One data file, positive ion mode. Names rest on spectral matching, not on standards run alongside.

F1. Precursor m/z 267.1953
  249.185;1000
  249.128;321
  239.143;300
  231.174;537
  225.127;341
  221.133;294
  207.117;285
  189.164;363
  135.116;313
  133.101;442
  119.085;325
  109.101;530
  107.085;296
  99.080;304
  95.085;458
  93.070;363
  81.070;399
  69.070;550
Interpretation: Ion formula C16H27O3+; adduct and structure open. Estimated probability 0.97. Elutes at 284 s.
Assigned peaks: 69.070 C5H9+ | 81.070 C6H9+ | 93.070 C7H9+ | 95.085 C7H11+ | 99.080 C6H11O+ | 107.085 C8H11+ | 109.101 C8H13+ | 119.085 C9H11+ | 135.116 C10H15+ | 189.164 C14H21+ loss of C2H6O3 | 231.174 C16H23O+ loss of 2 H2O | 249.185 C16H25O2+ loss of H2O

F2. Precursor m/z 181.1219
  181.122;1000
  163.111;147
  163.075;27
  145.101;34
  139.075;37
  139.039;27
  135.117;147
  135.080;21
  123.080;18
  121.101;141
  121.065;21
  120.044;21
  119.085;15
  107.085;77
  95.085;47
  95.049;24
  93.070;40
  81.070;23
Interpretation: [M+H]+ of C11H16O2. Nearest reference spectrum Dihydroactinidiolide, CC1(C)CCCC2(C)OC(=O)C=C12; the fit is partial, so an isomer is as likely. Belongs to Organoheterocyclic compounds / Benzofurans. Elutes at 277 s.
Assigned peaks: 81.070 C6H9+ | 93.070 C7H9+ loss of C4H8O2 | 95.085 C7H11+ loss of C4H6O2 | 107.085 C8H11+ loss of C3H6O2 | 119.085 C9H11+ loss of C2H6O2 | 121.065 C8H9O+ loss of C3H8O | 123.080 C8H11O+ loss of C3H6O | 135.117 C10H15+ loss of CH2O2 | 139.075 C8H11O2+ loss of C3H6 | 145.101 C11H13+ loss of 2 H2O | 163.111 C11H15O+ loss of H2O | 181.122 precursor

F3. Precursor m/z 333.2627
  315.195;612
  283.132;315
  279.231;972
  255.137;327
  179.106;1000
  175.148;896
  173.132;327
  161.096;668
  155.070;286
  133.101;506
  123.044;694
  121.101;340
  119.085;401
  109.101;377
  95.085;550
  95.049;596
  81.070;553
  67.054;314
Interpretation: Likely formula C18H36O5 ([M+H]+, ion C18H37O5+). Likely class: Fatty Acyls. Estimated probability 0.96. Elutes at 275 s.
Assigned peaks: 67.054 C5H7+ | 81.070 C6H9+ | 95.049 C6H7O+ | 95.085 C7H11+ | 109.101 C8H13+ | 119.085 C9H11+ | 123.044 C7H7O2+ | 155.070 C8H11O3+ | 161.096 C11H13O+ | 173.132 C13H17+ | 175.148 C13H19+ | 179.106 C11H15O2+ | 279.231 C18H31O2+ loss of 3 H2O

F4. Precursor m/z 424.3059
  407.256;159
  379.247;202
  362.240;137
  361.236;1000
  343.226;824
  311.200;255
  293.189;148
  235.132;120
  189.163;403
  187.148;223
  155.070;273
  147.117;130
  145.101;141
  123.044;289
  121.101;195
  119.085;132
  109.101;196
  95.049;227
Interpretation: Likely formula C24H38O5 ([M+NH4]+, ion C24H42NO5+). Likely class: Prenol lipids. Estimated probability 0.98. Elutes at 286 s.
Assigned peaks: 95.049 C6H7O+ | 109.101 C8H13+ | 119.085 C9H11+ | 123.044 C7H7O2+ | 145.101 C11H13+ | 155.070 C8H11O3+ | 187.148 C14H19+ | 189.163 C14H21+ | 235.132 C14H19O3+ | 293.189 C21H25O+ | 311.200 C21H27O2+ | 343.226 C22H31O3+ loss of C2H11NO2 | 361.236 C22H33O4+ loss of C2H9NO | 379.247 C22H35O5+ loss of C2H7N

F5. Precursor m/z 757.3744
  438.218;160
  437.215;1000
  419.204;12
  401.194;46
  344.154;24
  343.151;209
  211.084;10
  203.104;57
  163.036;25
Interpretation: Not annotated. Elutes at 274 s.

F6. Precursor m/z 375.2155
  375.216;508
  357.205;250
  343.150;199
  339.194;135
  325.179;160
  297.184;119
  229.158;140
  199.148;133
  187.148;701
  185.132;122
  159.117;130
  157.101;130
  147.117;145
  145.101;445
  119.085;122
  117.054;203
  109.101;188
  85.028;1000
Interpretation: Ion formula C22H31O5+; adduct and structure open. Estimated probability 1.00. Elutes at 282 s.
Assigned peaks: 85.028 C4H5O2+ | 109.101 C8H13+ | 117.054 C5H9O3+ | 119.085 C9H11+ | 145.101 C11H13+ | 157.101 C12H13+ | 159.117 C12H15+ | 185.132 C14H17+ | 187.148 C14H19+ | 199.148 C15H19+ | 229.158 C16H21O+ | 297.184 C20H25O2+ loss of C2H6O3 | 325.179 C21H25O3+ loss of CH6O2 | 339.194 C22H27O3+ loss of 2 H2O | 357.205 C22H29O4+ loss of H2O | 375.216 precursor

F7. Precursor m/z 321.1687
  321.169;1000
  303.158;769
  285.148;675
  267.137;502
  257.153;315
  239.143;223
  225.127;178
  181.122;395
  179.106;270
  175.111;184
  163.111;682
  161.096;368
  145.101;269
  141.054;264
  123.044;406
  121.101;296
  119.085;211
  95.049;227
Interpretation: Ion formula C18H25O5+; adduct and structure open. Estimated probability 1.00. Elutes at 284 s.
Assigned peaks: 95.049 C6H7O+ | 119.085 C9H11+ | 123.044 C7H7O2+ | 141.054 C7H9O3+ | 145.101 C11H13+ | 161.096 C11H13O+ | 163.111 C11H15O+ | 175.111 C12H15O+ | 179.106 C11H15O2+ | 181.122 C11H17O2+ | 225.127 C16H17O+ loss of C2H8O4 | 239.143 C17H19O+ loss of CH6O4 | 257.153 C17H21O2+ loss of CH2O2 + H2O | 267.137 C18H19O2+ loss of 3 H2O | 285.148 C18H21O3+ loss of 2 H2O | 303.158 C18H23O4+ loss of H2O | 321.169 precursor

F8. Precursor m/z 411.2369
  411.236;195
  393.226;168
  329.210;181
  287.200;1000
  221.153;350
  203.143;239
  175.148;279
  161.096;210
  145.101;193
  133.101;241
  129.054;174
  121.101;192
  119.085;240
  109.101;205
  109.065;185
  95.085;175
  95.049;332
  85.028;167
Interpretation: Likely formula C22H34O7 ([M+H]+, ion C22H35O7+). Estimated probability 0.78. Elutes at 278 s.
Assigned peaks: 85.028 C4H5O2+ | 95.049 C6H7O+ | 95.085 C7H11+ | 109.065 C7H9O+ | 109.101 C8H13+ | 119.085 C9H11+ | 129.054 C6H9O3+ | 145.101 C11H13+ | 161.096 C11H13O+ | 175.148 C13H19+ | 203.143 C14H19O+ | 221.153 C14H21O2+ | 287.200 C19H27O2+ | 329.210 C21H29O3+ loss of CH6O4 | 393.226 C22H33O6+ loss of H2O | 411.236 precursor

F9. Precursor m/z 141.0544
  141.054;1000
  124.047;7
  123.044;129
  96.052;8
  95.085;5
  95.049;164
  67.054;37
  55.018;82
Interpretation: Ion formula C7H9O3+; adduct and structure open. Estimated probability 1.00. Elutes at 281 s.
Assigned peaks: 55.018 C3H3O+ loss of C4H6O2 | 67.054 C5H7+ loss of C2H2O3 | 95.049 C6H7O+ loss of CH2O2 | 123.044 C7H7O2+ loss of H2O | 141.054 precursor

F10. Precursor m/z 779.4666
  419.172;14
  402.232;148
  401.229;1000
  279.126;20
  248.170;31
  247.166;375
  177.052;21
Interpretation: Not annotated. Elutes at 286 s.

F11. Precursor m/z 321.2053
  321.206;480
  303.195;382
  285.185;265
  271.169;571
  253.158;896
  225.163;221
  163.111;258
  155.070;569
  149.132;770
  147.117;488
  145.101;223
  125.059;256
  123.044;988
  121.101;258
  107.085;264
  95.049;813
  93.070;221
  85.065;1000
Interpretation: Ion formula C19H29O4+; adduct and structure open. Estimated probability 1.00. Elutes at 288 s.
Assigned peaks: 85.065 C5H9O+ | 93.070 C7H9+ | 95.049 C6H7O+ | 107.085 C8H11+ | 123.044 C7H7O2+ | 125.059 C7H9O2+ | 145.101 C11H13+ | 149.132 C11H17+ | 155.070 C8H11O3+ | 163.111 C11H15O+ | 225.163 C17H21+ loss of C2H8O4 | 253.158 C18H21O+ loss of CH8O3 | 271.169 C18H23O2+ loss of CH6O2 | 285.185 C19H25O2+ loss of 2 H2O | 303.195 C19H27O3+ loss of H2O | 321.206 precursor

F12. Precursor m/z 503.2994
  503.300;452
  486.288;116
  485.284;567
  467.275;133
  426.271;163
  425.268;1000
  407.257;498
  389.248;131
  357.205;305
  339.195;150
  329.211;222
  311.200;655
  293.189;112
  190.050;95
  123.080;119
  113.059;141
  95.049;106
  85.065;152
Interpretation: Ion formula C29H43O7+; adduct and structure open. Estimated probability 0.99. Elutes at 278 s.
Assigned peaks: 85.065 C5H9O+ | 95.049 C6H7O+ | 113.059 C6H9O2+ | 123.080 C8H11O+ | 293.189 C21H25O+ | 311.200 C21H27O2+ | 329.211 C21H29O3+ | 339.195 C22H27O3+ | 357.205 C22H29O4+ | 389.248 C27H33O2+ | 407.257 C27H35O3+ loss of C2H8O4 | 425.268 C27H37O4+ loss of C2H6O3 | 503.300 precursor

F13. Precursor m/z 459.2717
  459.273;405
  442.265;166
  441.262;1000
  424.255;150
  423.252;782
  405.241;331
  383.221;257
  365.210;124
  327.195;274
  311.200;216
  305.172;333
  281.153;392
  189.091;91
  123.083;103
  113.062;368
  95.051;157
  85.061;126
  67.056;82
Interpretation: Ion formula C27H39O6+; adduct and structure open. Estimated probability 1.00. Elutes at 287 s.
Assigned peaks: 189.091 C12H13O2+ | 281.153 C19H21O2+ | 311.200 C21H27O2+ | 327.195 C21H27O3+ | 365.210 C24H29O3+ loss of C3H10O3 | 383.221 C24H31O4+ loss of C3H8O2 | 405.241 C27H33O3+ loss of 3 H2O | 423.252 C27H35O4+ loss of 2 H2O | 441.262 C27H37O5+ loss of H2O | 459.273 precursor

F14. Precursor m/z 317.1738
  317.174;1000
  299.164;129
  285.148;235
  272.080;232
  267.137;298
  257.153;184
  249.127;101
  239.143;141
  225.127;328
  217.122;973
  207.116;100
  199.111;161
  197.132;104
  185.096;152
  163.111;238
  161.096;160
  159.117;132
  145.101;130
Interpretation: Ion formula C19H25O4+; adduct and structure open. Estimated probability 1.00. Elutes at 283 s.
Assigned peaks: 145.101 C11H13+ | 159.117 C12H15+ | 161.096 C11H13O+ | 163.111 C11H15O+ | 185.096 C13H13O+ | 197.132 C15H17+ | 199.111 C14H15O+ | 207.116 C16H15+ | 217.122 C14H17O2+ | 225.127 C16H17O+ loss of C3H8O3 | 239.143 C17H19O+ loss of C2H6O3 | 249.127 C18H17O+ loss of CH8O3 | 257.153 C17H21O2+ loss of C2H4O2 | 267.137 C18H19O2+ loss of CH6O2 | 285.148 C18H21O3+ loss of CH4O | 299.164 C19H23O3+ loss of H2O | 317.174 precursor

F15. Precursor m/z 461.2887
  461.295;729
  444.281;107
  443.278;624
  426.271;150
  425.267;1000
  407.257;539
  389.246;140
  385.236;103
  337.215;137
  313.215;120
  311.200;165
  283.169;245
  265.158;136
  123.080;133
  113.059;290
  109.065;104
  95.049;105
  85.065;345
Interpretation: No annotation. Elutes at 285 s.

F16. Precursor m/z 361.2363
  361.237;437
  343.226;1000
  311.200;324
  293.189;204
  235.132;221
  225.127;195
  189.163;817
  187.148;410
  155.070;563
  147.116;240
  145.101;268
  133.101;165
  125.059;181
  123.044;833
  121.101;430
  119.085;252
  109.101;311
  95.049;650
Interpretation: Ion formula C22H33O4+; adduct and structure open. Likely class: Prenol lipids. Possibly formed in the source. Estimated probability 1.00. Elutes at 288 s.
Assigned peaks: 95.049 C6H7O+ | 109.101 C8H13+ | 119.085 C9H11+ | 123.044 C7H7O2+ | 125.059 C7H9O2+ | 145.101 C11H13+ | 155.070 C8H11O3+ | 187.148 C14H19+ | 189.163 C14H21+ | 235.132 C14H19O3+ | 293.189 C21H25O+ loss of CH8O3 | 311.200 C21H27O2+ loss of CH6O2 | 343.226 C22H31O3+ loss of H2O | 361.237 precursor

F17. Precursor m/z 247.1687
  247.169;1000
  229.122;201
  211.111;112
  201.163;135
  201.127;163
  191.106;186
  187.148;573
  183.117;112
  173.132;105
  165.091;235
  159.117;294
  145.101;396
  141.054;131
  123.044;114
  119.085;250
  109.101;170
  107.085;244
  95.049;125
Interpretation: Ion formula C16H23O2+; adduct and structure open. Estimated probability 1.00. Elutes at 285 s.
Assigned peaks: 95.049 C6H7O+ | 107.085 C8H11+ | 109.101 C8H13+ | 119.085 C9H11+ | 123.044 C7H7O2+ | 145.101 C11H13+ | 159.117 C12H15+ loss of C4H8O2 | 165.091 C10H13O2+ loss of C6H10 | 173.132 C13H17+ loss of C3H6O2 | 183.117 C14H15+ loss of C2H8O2 | 187.148 C14H19+ loss of C2H4O2 | 191.106 C12H15O2+ loss of C4H8 | 201.127 C14H17O+ loss of C2H6O | 201.163 C15H21+ loss of CH2O2 | 247.169 precursor

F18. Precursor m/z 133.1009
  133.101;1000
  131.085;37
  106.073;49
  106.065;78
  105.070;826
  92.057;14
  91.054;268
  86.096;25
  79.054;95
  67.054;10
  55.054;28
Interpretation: Ion formula C10H13+; adduct and structure open. Estimated probability 1.00. Elutes at 273 s.
Assigned peaks: 79.054 C6H7+ loss of C4H6 | 91.054 C7H7+ loss of C3H6 | 105.070 C8H9+ loss of C2H4

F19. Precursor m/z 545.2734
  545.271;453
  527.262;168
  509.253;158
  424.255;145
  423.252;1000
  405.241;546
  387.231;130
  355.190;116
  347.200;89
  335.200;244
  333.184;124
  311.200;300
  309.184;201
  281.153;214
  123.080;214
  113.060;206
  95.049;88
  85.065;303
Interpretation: Ion formula C30H41O9+; adduct and structure open. Estimated probability 0.95. Elutes at 277 s.
Assigned peaks: 85.065 C5H9O+ | 95.049 C6H7O+ | 113.060 C6H9O2+ | 123.080 C8H11O+ | 281.153 C19H21O2+ | 309.184 C21H25O2+ | 311.200 C21H27O2+ | 333.184 C23H25O2+ | 335.200 C23H27O2+ | 347.200 C24H27O2+ | 355.190 C22H27O4+ | 387.231 C27H31O2+ | 405.241 C27H33O3+ | 423.252 C27H35O4+ | 509.253 C30H37O7+ loss of 2 H2O | 527.262 C30H39O8+ loss of H2O | 545.271 precursor

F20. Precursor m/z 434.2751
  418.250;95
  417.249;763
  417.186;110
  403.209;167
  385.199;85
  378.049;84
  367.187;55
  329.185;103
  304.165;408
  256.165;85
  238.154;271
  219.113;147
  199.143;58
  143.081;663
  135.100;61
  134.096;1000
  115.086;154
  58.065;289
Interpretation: Likely formula C22H32N4O4 ([M+NH4]+, ion C22H36N5O4+). Likely class: Carboxylic acids and derivatives. Estimated probability 0.98. Elutes at 278 s.
Assigned peaks: 58.065 C3H8N+ | 115.086 C5H11N2O+ | 134.096 C9H12N+ | 143.081 C6H11N2O2+ | 199.143 C10H19N2O2+ | 219.113 C12H15N2O2+ | 238.154 C12H20N3O2+ | 256.165 C12H22N3O3+ | 304.165 C16H22N3O3+ | 329.185 C19H25N2O3+ | 417.249 C22H33N4O4+ loss of NH3

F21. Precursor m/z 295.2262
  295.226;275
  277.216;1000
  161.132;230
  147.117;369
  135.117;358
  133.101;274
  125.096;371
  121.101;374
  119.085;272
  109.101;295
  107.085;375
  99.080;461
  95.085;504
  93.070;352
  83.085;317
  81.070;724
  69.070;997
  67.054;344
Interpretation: Ion formula C18H31O3+; adduct and structure open. Estimated probability 1.00. Elutes at 274 s.
Assigned peaks: 67.054 C5H7+ | 69.070 C5H9+ | 81.070 C6H9+ | 83.085 C6H11+ | 93.070 C7H9+ | 95.085 C7H11+ | 99.080 C6H11O+ | 107.085 C8H11+ | 109.101 C8H13+ | 119.085 C9H11+ | 125.096 C8H13O+ | 135.117 C10H15+ | 161.132 C12H17+ | 277.216 C18H29O2+ loss of H2O | 295.226 precursor

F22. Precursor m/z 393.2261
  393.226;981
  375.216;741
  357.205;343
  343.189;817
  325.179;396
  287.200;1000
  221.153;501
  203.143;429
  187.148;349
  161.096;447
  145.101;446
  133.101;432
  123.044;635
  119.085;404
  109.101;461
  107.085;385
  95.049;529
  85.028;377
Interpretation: Ion formula C22H33O6+; adduct and structure open. Estimated probability 1.00. Elutes at 281 s.
Assigned peaks: 85.028 C4H5O2+ | 95.049 C6H7O+ | 107.085 C8H11+ | 109.101 C8H13+ | 119.085 C9H11+ | 123.044 C7H7O2+ | 145.101 C11H13+ | 161.096 C11H13O+ | 187.148 C14H19+ | 203.143 C14H19O+ | 221.153 C14H21O2+ | 287.200 C19H27O2+ | 325.179 C21H25O3+ loss of CH8O3 | 343.189 C21H27O4+ loss of CH6O2 | 357.205 C22H29O4+ loss of 2 H2O | 375.216 C22H31O5+ loss of H2O | 393.226 precursor

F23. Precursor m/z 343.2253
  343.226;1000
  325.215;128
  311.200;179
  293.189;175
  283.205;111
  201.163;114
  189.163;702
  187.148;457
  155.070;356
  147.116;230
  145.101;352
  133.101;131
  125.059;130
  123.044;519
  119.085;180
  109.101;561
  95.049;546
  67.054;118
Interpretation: Ion formula C22H31O3+; adduct and structure open. Possibly formed in the source. Estimated probability 1.00. Elutes at 286 s.
Assigned peaks: 67.054 C5H7+ | 95.049 C6H7O+ | 109.101 C8H13+ | 119.085 C9H11+ | 123.044 C7H7O2+ | 125.059 C7H9O2+ | 145.101 C11H13+ | 155.070 C8H11O3+ | 187.148 C14H19+ | 189.163 C14H21+ | 201.163 C15H21+ | 283.205 C20H27O+ loss of C2H4O2 | 293.189 C21H25O+ loss of CH6O2 | 311.200 C21H27O2+ loss of CH4O | 325.215 C22H29O2+ loss of H2O | 343.226 precursor

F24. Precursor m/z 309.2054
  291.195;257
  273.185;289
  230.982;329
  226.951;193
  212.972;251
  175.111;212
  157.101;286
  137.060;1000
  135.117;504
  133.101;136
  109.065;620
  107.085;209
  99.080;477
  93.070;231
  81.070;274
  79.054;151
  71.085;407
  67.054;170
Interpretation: Ion formula C18H29O4+; adduct and structure open. Estimated probability 1.00. Elutes at 276 s.
Assigned peaks: 67.054 C5H7+ | 71.085 C5H11+ | 79.054 C6H7+ | 81.070 C6H9+ | 93.070 C7H9+ | 99.080 C6H11O+ | 107.085 C8H11+ | 109.065 C7H9O+ | 135.117 C10H15+ | 137.060 C8H9O2+ | 157.101 C12H13+ | 175.111 C12H15O+ | 273.185 C18H25O2+ loss of 2 H2O | 291.195 C18H27O3+ loss of H2O

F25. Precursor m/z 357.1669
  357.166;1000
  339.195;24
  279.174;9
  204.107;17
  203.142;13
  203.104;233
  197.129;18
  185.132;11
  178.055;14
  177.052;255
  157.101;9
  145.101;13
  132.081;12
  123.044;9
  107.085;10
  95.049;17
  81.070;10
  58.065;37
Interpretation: Likely formula C19H26O5 ([M+Na]+, ion C19H26NaO5+). Estimated probability 0.91. Elutes at 279 s.
Assigned peaks: 81.070 C6H9+ | 95.049 C6H7O+ | 145.101 C11H13+ | 177.052 C8H10NaO3+ | 185.132 C14H17+ | 203.104 C11H16NaO2+ | 203.142 C14H19O+ | 357.166 precursor

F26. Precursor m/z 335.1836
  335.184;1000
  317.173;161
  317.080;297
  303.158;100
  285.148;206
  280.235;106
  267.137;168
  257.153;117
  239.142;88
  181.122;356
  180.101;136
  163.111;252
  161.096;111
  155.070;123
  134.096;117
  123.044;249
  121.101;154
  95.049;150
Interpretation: Likely formula C19H26O5 ([M+H]+, ion C19H27O5+). Estimated probability 0.90. Elutes at 274 s.
Assigned peaks: 95.049 C6H7O+ | 123.044 C7H7O2+ | 155.070 C8H11O3+ | 161.096 C11H13O+ | 163.111 C11H15O+ | 181.122 C11H17O2+ | 239.142 C17H19O+ loss of C2H8O4 | 257.153 C17H21O2+ loss of C2H6O3 | 267.137 C18H19O2+ loss of CH8O3 | 285.148 C18H21O3+ loss of CH6O2 | 303.158 C18H23O4+ loss of CH4O | 317.173 C19H25O4+ loss of H2O | 335.184 precursor
Structure candidates for C19H26O5 [M+H]+, most likely first: Methyl nortricycloalternarate, COC(=O)CCC(C)C1=CCC2(C)OC3=C(CC12)C(=O)CCC3O (0.06) | COC1CCC(=O)C2=C1OC1(C)CC=C(C(C)CCC(=O)O)C1C2 (in silico) (0.04) | not listed (0.90)

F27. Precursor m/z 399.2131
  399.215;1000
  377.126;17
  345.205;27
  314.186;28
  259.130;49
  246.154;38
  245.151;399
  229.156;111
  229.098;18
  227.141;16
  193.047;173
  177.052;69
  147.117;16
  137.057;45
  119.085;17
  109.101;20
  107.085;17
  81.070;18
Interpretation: Likely formula C22H32O5 ([M+Na]+, ion C22H32NaO5+). Estimated probability 0.97. Elutes at 276 s.
Assigned peaks: 81.070 C6H9+ | 107.085 C8H11+ | 109.101 C8H13+ | 119.085 C9H11+ | 137.057 C6H10NaO2+ | 177.052 C8H10NaO3+ | 193.047 C8H10NaO4+ | 227.141 C14H20NaO+ | 229.156 C14H22NaO+ | 245.151 C14H22NaO2+ | 259.130 C14H20NaO3+ | 345.205 C21H29O4+ loss of CH3NaO | 399.215 precursor

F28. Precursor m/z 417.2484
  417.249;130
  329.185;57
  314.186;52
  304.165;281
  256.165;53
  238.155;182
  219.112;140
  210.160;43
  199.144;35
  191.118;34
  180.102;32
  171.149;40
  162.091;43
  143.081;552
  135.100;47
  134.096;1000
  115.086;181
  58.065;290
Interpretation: Likely formula C22H32N4O4 ([M+H]+, ion C22H33N4O4+). Likely class: Carboxylic acids and derivatives. Estimated probability 1.00. Elutes at 278 s.
Assigned peaks: 58.065 C3H8N+ | 115.086 C5H11N2O+ | 134.096 C9H12N+ | 143.081 C6H11N2O2+ | 162.091 C10H12NO+ | 210.160 C11H20N3O+ | 219.112 C12H15N2O2+ | 238.155 C12H20N3O2+ | 256.165 C12H22N3O3+ | 304.165 C16H22N3O3+ | 314.186 C18H24N3O2+ | 329.185 C19H25N2O3+ loss of C3H8N2O | 417.249 precursor
Structure candidates for C22H32N4O4 [M+H]+, most likely first: CC(C)CC1N=C(O)C(C)N(C)C(=O)CN=C(O)C(Cc2ccccc2)N(C)C1=O (0.14) | CC(C)CC1NC(=O)C(Cc2ccccc2)N(C)C(=O)CNC(=O)C(C)N(C)C1=O (in silico) (0.03) | not listed (0.83)

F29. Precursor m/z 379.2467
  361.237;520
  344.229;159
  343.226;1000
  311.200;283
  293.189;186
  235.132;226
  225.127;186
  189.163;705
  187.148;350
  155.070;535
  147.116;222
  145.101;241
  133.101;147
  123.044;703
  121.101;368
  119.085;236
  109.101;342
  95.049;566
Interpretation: Ion formula C22H35O5+; adduct and structure open. Likely class: Prenol lipids. Estimated probability 1.00. Elutes at 288 s.
Assigned peaks: 95.049 C6H7O+ | 109.101 C8H13+ | 119.085 C9H11+ | 123.044 C7H7O2+ | 145.101 C11H13+ | 155.070 C8H11O3+ | 187.148 C14H19+ | 189.163 C14H21+ | 235.132 C14H19O3+ | 293.189 C21H25O+ loss of CH10O4 | 311.200 C21H27O2+ loss of CH8O3 | 343.226 C22H31O3+ loss of 2 H2O | 361.237 C22H33O4+ loss of H2O

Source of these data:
Organism or sample type: Alternaria
Mass spectrometer: Q Exactive
Time: 3 weeks
Extract: ethyl acetate
Method: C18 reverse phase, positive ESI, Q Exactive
Material: fungal culture extract
Study: Chemical and Genetic Fungal Diversity
